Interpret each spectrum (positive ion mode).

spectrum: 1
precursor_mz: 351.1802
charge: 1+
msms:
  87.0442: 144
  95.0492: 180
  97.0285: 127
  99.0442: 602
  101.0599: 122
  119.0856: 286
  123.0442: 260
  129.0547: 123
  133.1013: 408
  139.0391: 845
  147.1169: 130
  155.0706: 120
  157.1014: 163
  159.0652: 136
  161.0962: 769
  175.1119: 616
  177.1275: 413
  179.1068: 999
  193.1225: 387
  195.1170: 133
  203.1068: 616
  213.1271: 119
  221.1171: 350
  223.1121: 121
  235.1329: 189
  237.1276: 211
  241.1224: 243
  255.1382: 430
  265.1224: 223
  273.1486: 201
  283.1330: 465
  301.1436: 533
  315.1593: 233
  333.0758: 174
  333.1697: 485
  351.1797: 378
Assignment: The ion is C19H27O6+. (p = 0.99). tR 3.6 min.
Annotated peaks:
  351.1797: C19H27O6+ (precursor)
  333.1697: C19H25O5+ (loss of H2O)
  315.1593: C19H23O4+ (loss of 2 H2O)
  301.1436: C18H21O4+ (loss of CH6O2)
  283.1330: C18H19O3+ (loss of CH8O3)
  273.1486: C17H21O3+ (loss of C2H6O3)
  265.1224: C18H17O2+ (loss of CH10O4)
  255.1382: C17H19O2+ (loss of C2H8O4)
  241.1224: C16H17O2+
  237.1276: C17H17O+
  235.1329: C14H19O3+
  223.1121: C16H15O+
  221.1171: C13H17O3+
  213.1271: C15H17O+
  203.1068: C13H15O2+
  193.1225: C12H17O2+
  179.1068: C11H15O2+
  177.1275: C12H17O+
  175.1119: C12H15O+
  161.0962: C11H13O+
  159.0652: C7H11O4+
  157.1014: C12H13+
  155.0706: C8H11O3+
  147.1169: C11H15+
  139.0391: C7H7O3+
  133.1013: C10H13+
  129.0547: C6H9O3+
  123.0442: C7H7O2+
  119.0856: C9H11+
  101.0599: C5H9O2+
  99.0442: C5H7O2+
  97.0285: C5H5O2+
  95.0492: C6H7O+
  87.0442: C4H7O2+

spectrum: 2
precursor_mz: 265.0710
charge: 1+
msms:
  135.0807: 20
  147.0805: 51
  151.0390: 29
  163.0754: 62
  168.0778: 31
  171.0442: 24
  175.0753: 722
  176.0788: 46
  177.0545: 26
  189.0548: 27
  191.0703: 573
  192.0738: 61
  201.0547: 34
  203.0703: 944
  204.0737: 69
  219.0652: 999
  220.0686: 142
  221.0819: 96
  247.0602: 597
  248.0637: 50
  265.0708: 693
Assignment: Ion C13H13O6+, likely [M+H]+ of C13H12O6; structure open. (p = 0.95). tR 3.7 min.
Candidates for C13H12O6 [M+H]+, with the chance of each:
  COc1cc(O)c2c(c1)C1OC(=O)CC1(C)OC2=O, p=0.26
  other, p=0.74
Annotated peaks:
  265.0708: C13H13O6+ (precursor)
  247.0602: C13H11O5+ (loss of H2O)
  221.0819: C12H13O4+ (loss of CO2)
  219.0652: C12H11O4+ (loss of CH2O2)
  203.0703: C12H11O3+ (loss of CH2O3)
  191.0703: C11H11O3+ (loss of C2H2O3)
  175.0753: C11H11O2+ (loss of C2H2O4)
  163.0754: C10H11O2+
  147.0805: C10H11O+

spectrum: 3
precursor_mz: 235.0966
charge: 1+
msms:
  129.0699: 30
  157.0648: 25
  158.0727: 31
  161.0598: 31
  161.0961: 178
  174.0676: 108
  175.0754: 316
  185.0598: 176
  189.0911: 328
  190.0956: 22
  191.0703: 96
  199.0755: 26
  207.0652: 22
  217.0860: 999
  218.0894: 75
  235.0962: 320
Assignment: Ion C13H15O4+, likely [M+H]+ of C13H14O4; structure open. (p = 0.94). tR 3.7 min.
Annotated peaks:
  235.0962: C13H15O4+ (precursor)
  217.0860: C13H13O3+ (loss of H2O)
  191.0703: C11H11O3+ (loss of C2H4O)
  189.0911: C12H13O2+ (loss of CH2O2)
  185.0598: C12H9O2+ (loss of CH6O2)
  175.0754: C11H11O2+ (loss of C2H4O2)
  174.0676: C11H10O2+•
  161.0961: C11H13O+ (loss of C2H2O3)

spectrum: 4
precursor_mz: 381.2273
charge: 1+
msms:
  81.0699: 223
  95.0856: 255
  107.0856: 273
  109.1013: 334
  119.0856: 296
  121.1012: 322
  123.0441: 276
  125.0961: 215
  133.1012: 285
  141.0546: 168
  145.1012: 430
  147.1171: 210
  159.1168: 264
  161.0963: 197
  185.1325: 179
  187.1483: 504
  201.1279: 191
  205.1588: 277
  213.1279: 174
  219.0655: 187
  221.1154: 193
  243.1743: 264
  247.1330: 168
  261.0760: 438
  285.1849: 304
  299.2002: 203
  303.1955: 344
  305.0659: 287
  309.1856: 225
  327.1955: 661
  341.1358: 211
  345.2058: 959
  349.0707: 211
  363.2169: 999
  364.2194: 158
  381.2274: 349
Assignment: The ion is C21H33O6+. (p = 1.00). tR 3.7 min.
Annotated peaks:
  381.2274: C21H33O6+ (precursor)
  363.2169: C21H31O5+ (loss of H2O)
  345.2058: C21H29O4+ (loss of 2 H2O)
  327.1955: C21H27O3+ (loss of 3 H2O)
  309.1856: C21H25O2+ (loss of H8O4)
  303.1955: C19H27O3+ (loss of C2H6O3)
  299.2002: C20H27O2+ (loss of CH6O4)
  285.1849: C19H25O2+ (loss of C2H8O4)
  247.1330: C15H19O3+
  243.1743: C17H23O+
  205.1588: C14H21O+
  201.1279: C14H17O+
  187.1483: C14H19+
  185.1325: C14H17+
  161.0963: C11H13O+
  159.1168: C12H15+
  147.1171: C11H15+
  145.1012: C11H13+
  141.0546: C7H9O3+
  133.1012: C10H13+
  125.0961: C8H13O+
  123.0441: C7H7O2+
  119.0856: C9H11+
  109.1013: C8H13+
  107.0856: C8H11+
  95.0856: C7H11+
  81.0699: C6H9+

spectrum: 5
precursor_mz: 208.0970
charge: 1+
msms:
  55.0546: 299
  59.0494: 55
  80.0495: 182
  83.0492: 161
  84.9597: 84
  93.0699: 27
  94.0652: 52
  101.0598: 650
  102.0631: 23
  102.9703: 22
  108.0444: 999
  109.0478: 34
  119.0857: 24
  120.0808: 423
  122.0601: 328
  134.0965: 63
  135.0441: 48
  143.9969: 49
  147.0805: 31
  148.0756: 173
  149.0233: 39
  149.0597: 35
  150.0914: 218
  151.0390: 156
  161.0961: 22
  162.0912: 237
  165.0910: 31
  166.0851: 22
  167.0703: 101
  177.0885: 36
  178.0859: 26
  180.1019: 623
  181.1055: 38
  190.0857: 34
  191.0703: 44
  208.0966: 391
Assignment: The ion is C11H14NO3+. (p = 0.99). tR 3.7 min.
Candidates, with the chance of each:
  5-[2-formyl-5-(hydroxymethyl)pyrrol-1-yl]pentanoic acid, O=Cc1ccc(CO)n1CCCCC(=O)O as [M+H-H2O]+ (in silico), p=0.06
  CC(C)C1C(=O)OCc2ccc(C=O)n21 as [M+H]+, p=0.06
  CC(CC(=O)O)Cn1c(C=O)ccc1CO as [M+H-H2O]+ (in silico), p=0.03
  other, p=0.85
Annotated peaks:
  208.0966: C11H14NO3+ (precursor)
  191.0703: C11H11O3+ (loss of NH3)
  180.1019: C10H14NO2+ (loss of CO)
  167.0703: C9H11O3+ (loss of C2H3N)
  162.0912: C10H12NO+ (loss of CH2O2)
  151.0390: C8H7O3+ (loss of C3H7N)
  150.0914: C9H12NO+ (loss of C2H2O2)
  148.0756: C9H10NO+ (loss of C2H4O2)
  135.0441: C8H7O2+ (loss of C3H7NO)
  134.0965: C9H12N+ (loss of C2H2O3)
  122.0601: C7H8NO+ (loss of C4H6O2)
  120.0808: C8H10N+ (loss of C3H4O3)
  108.0444: C6H6NO+
  101.0598: C5H9O2+
  94.0652: C6H8N+
  83.0492: C5H7O+
  80.0495: C5H6N+
  59.0494: C3H7O+
  55.0546: C4H7+

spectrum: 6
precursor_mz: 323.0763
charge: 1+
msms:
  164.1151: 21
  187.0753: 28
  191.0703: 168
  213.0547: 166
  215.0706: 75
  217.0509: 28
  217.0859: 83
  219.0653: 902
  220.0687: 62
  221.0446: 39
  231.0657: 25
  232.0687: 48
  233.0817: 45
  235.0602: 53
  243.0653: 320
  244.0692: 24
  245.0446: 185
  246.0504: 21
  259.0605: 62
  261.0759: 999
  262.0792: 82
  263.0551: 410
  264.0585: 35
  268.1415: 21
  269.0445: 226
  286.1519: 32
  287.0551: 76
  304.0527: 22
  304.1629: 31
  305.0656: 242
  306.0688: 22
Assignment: The ion is C15H15O8+. (p = 1.00). tR 3.7 min.
Annotated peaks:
  305.0656: C15H13O7+ (loss of H2O)
  287.0551: C15H11O6+ (loss of 2 H2O)
  269.0445: C15H9O5+ (loss of 3 H2O)
  263.0551: C13H11O6+ (loss of C2H4O2)
  261.0759: C14H13O5+ (loss of CH2O3)
  259.0605: C14H11O5+ (loss of CH2O2 + H2O)
  245.0446: C13H9O5+ (loss of C2H6O3)
  243.0653: C14H11O4+ (loss of CH4O4)
  235.0602: C12H11O5+ (loss of C3H4O3)
  233.0817: C13H13O4+ (loss of C2H2O4)
  219.0653: C12H11O4+
  217.0859: C13H13O3+
  215.0706: C13H11O3+
  213.0547: C13H9O3+
  191.0703: C11H11O3+

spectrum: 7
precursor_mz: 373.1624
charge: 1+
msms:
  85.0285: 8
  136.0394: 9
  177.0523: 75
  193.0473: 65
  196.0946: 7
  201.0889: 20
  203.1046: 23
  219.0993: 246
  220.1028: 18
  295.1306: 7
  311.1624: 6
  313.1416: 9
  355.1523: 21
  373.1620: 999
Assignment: Ion C19H26NaO6+, likely [M+Na]+ of C19H26O6; structure open. (p = 0.94). tR 3.8 min.
Annotated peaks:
  373.1620: C19H26NaO6+ (precursor)
  355.1523: C19H24NaO5+ (loss of H2O)
  219.0993: C11H16NaO3+
  203.1046: C11H16NaO2+
  201.0889: C11H14NaO2+
  193.0473: C8H10NaO4+
  177.0523: C8H10NaO3+

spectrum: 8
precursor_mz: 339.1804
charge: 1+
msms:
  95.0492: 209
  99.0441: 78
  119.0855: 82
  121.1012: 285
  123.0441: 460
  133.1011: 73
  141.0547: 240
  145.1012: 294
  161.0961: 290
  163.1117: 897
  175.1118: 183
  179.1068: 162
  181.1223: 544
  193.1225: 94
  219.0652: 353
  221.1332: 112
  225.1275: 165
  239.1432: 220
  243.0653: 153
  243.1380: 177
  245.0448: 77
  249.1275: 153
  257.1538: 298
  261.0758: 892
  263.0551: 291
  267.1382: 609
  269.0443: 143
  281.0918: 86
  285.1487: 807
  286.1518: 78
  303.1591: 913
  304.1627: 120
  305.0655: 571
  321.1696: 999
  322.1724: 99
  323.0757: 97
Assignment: Ion formula probably C18H27O6+. (p = 0.78). tR 3.8 min.
Annotated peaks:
  321.1696: C18H25O5+ (loss of H2O)
  303.1591: C18H23O4+ (loss of 2 H2O)
  285.1487: C18H21O3+ (loss of 3 H2O)
  267.1382: C18H19O2+ (loss of H8O4)
  257.1538: C17H21O2+ (loss of CH6O4)
  249.1275: C18H17O+ (loss of H10O5)
  243.1380: C16H19O2+ (loss of C2H8O4)
  239.1432: C17H19O+
  225.1275: C16H17O+
  221.1332: C17H17+
  193.1225: C12H17O2+
  181.1223: C11H17O2+
  179.1068: C11H15O2+
  175.1118: C12H15O+
  163.1117: C11H15O+
  161.0961: C11H13O+
  145.1012: C11H13+
  141.0547: C7H9O3+
  133.1011: C10H13+
  123.0441: C7H7O2+
  119.0855: C9H11+
  99.0441: C5H7O2+
  95.0492: C6H7O+

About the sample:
Organism: Alternaria
Mass spectrometer: Q Exactive
This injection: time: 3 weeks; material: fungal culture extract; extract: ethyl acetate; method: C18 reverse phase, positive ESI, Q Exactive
Study: Chemical and Genetic Fungal Diversity
Tags: LCMS, ALTERNARIA
